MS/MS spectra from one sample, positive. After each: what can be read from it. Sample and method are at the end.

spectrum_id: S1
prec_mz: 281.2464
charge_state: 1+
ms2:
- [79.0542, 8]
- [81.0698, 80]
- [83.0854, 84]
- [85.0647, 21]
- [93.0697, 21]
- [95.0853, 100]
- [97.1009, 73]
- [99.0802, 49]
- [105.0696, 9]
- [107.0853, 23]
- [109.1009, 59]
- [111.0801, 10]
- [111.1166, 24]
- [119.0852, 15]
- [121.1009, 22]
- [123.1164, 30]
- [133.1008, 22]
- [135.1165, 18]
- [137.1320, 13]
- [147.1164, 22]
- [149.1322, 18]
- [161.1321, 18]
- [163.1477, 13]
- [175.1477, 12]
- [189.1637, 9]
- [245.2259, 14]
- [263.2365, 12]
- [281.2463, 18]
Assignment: Ion formula C18H33O2+; adduct and structure open. RT 5.7 min.
Fragment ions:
  79.0542: C6H7+
  81.0698: C6H9+
  83.0854: C6H11+
  85.0647: C5H9O+
  93.0697: C7H9+
  95.0853: C7H11+
  97.1009: C7H13+
  99.0802: C6H11O+
  105.0696: C8H9+
  107.0853: C8H11+
  109.1009: C8H13+
  111.0801: C7H11O+
  111.1166: C8H15+
  119.0852: C9H11+
  121.1009: C9H13+
  123.1164: C9H15+
  133.1008: C10H13+
  135.1165: C10H15+
  137.1320: C10H17+
  147.1164: C11H15+
  149.1322: C11H17+
  163.1477: C12H19+
  245.2259: C18H29+ (loss of 2 H2O)
  263.2365: C18H31O+ (loss of H2O)
  281.2463: C18H33O2+ precursor

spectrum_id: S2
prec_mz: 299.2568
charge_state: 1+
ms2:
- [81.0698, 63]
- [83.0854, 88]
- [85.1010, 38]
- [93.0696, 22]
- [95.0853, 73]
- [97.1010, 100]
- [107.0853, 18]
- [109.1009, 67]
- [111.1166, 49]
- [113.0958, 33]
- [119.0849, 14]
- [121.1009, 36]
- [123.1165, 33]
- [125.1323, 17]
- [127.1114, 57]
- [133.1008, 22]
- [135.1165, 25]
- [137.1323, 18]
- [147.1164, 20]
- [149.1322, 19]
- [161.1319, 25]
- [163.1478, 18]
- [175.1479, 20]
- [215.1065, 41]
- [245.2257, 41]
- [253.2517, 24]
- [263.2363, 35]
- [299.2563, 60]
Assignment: Ion formula C18H35O3+; adduct and structure open. RT 5.7 min.
Fragment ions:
  81.0698: C6H9+
  83.0854: C6H11+
  85.1010: C6H13+
  93.0696: C7H9+
  95.0853: C7H11+
  97.1010: C7H13+
  107.0853: C8H11+
  109.1009: C8H13+
  111.1166: C8H15+
  113.0958: C7H13O+
  119.0849: C9H11+
  121.1009: C9H13+
  123.1165: C9H15+
  125.1323: C9H17+
  127.1114: C8H15O+
  133.1008: C10H13+
  135.1165: C10H15+
  137.1323: C10H17+
  147.1164: C11H15+
  149.1322: C11H17+
  161.1319: C12H17+
  163.1478: C12H19+
  245.2257: C18H29+ (loss of 3 H2O)
  253.2517: C17H33O+ (loss of CH2O2)
  263.2363: C18H31O+ (loss of 2 H2O)
  299.2563: C18H35O3+ precursor

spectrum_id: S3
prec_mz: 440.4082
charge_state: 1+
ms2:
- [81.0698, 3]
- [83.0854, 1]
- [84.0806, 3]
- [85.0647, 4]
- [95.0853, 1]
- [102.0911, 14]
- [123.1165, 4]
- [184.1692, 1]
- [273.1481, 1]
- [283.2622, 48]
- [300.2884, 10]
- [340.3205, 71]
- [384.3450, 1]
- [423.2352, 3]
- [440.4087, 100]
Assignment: Ion C27H54NO3+, likely [M+H]+ of C27H53NO3; structure open. RT 5.8 min.
Candidates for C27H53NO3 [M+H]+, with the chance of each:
  0.20 CCCCCCCCCCCCCCCC(=O)OCCN1C(C)(C)CC(O)CC1(C)C (in silico)
  0.80 other
Fragment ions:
  85.0647: C5H9O+
  102.0911: C5H12NO+
  123.1165: C9H15+
  283.2622: C18H35O2+
  300.2884: C18H38NO2+
  340.3205: C21H42NO2+
  440.4087: C27H54NO3+ precursor

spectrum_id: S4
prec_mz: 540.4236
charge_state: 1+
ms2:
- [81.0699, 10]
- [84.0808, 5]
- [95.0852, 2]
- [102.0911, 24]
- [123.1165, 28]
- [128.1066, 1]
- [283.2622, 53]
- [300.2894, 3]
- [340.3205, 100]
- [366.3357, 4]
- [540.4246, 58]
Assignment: Ion C31H58NO6+, likely [M+H]+ of C31H57NO6; structure open. RT 5.9 min.
Candidates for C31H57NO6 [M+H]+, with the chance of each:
  0.23 CCCCCCCCCCCCCCCC(=O)OCCN1C(C)(C)CC(OC(=O)CCC(=O)O)CC1(C)C (in silico)
  0.77 other
Fragment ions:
  81.0699: C6H9+
  84.0808: C5H10N+
  102.0911: C5H12NO+
  123.1165: C9H15+
  283.2622: C18H35O2+
  340.3205: C21H42NO2+
  366.3357: C23H44NO2+
  540.4246: C31H58NO6+ precursor

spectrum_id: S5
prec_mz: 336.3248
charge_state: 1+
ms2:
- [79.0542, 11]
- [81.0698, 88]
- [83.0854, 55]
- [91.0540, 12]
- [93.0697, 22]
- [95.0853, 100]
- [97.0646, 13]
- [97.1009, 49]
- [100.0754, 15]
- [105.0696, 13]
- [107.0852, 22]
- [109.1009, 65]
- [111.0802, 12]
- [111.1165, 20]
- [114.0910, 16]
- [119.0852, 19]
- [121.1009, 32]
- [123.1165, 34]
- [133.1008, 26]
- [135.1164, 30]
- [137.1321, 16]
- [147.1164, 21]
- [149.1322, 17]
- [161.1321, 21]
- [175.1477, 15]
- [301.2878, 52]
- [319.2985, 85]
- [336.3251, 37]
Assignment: Ion C22H42NO+, likely [M+H]+ of C22H41NO; structure open. RT 5.9 min.
Fragment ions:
  79.0542: C6H7+
  81.0698: C6H9+
  83.0854: C6H11+
  91.0540: C7H7+
  93.0697: C7H9+
  95.0853: C7H11+
  97.0646: C6H9O+
  97.1009: C7H13+
  100.0754: C5H10NO+
  105.0696: C8H9+
  107.0852: C8H11+
  109.1009: C8H13+
  111.0802: C7H11O+
  111.1165: C8H15+
  114.0910: C6H12NO+
  119.0852: C9H11+
  121.1009: C9H13+
  123.1165: C9H15+
  133.1008: C10H13+
  135.1164: C10H15+
  137.1321: C10H17+
  147.1164: C11H15+
  149.1322: C11H17+
  161.1321: C12H17+
  175.1477: C13H19+
  301.2878: C22H37+ (loss of H2O + NH3)
  319.2985: C22H39O+ (loss of NH3)
  336.3251: C22H42NO+ precursor

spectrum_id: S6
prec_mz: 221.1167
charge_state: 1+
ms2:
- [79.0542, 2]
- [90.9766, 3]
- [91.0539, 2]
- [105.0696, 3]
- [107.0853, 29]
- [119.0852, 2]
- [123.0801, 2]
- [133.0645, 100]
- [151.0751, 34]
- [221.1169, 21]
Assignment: Ion formula C13H17O3+; adduct and structure open. RT 5.8 min.
Fragment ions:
  107.0853: C8H11+
  133.0645: C9H9O+ (loss of C4H8O2)
  151.0751: C9H11O2+ (loss of C4H6O)
  221.1169: C13H17O3+ precursor

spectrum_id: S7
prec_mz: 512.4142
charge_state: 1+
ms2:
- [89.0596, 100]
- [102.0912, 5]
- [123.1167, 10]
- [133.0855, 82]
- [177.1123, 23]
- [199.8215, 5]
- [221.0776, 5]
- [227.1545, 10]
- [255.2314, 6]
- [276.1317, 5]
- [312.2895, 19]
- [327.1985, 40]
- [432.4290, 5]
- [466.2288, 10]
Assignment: Ion C26H58NO8+, likely [M+NH4]+ of C26H54O8; structure open. RT 5.7 min.
Candidates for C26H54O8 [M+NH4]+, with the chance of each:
  0.30 Dodecylheptaglycol, CCCCCCCCCCCCOCCOCCOCCOCCOCCOCCOCCO
  0.05 CCCCCCCCCCC(C)OCCOCCOCCOCCOCCOCCOCCO (in silico)
  0.65 other
Fragment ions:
  89.0596: C4H9O2+
  123.1167: C9H15+
  133.0855: C6H13O3+
  177.1123: C8H17O4+
  255.2314: C16H31O2+

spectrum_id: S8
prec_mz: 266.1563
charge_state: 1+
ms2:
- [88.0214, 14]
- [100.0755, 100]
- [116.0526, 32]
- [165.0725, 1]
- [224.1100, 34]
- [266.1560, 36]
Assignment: Ion C15H24NOS+, likely [M+H]+ of C15H23NOS; structure open. RT 5.7 min.
Fragment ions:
  88.0214: C3H6NS+
  100.0755: C5H10NO+
  116.0526: C5H10NS+
  224.1100: C12H18NOS+ (loss of C3H6)
  266.1560: C15H24NOS+ precursor

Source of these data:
Organism or sample type: Homo sapiens
Acquired on: Q Exactive
Study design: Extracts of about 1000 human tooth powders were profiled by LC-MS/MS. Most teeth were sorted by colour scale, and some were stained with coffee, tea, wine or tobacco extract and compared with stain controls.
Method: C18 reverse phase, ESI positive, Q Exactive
Material: tooth powder
Clinical group: no disease reported
Extract: methanol-water (1:1)
Project: phase2 1000 teeth
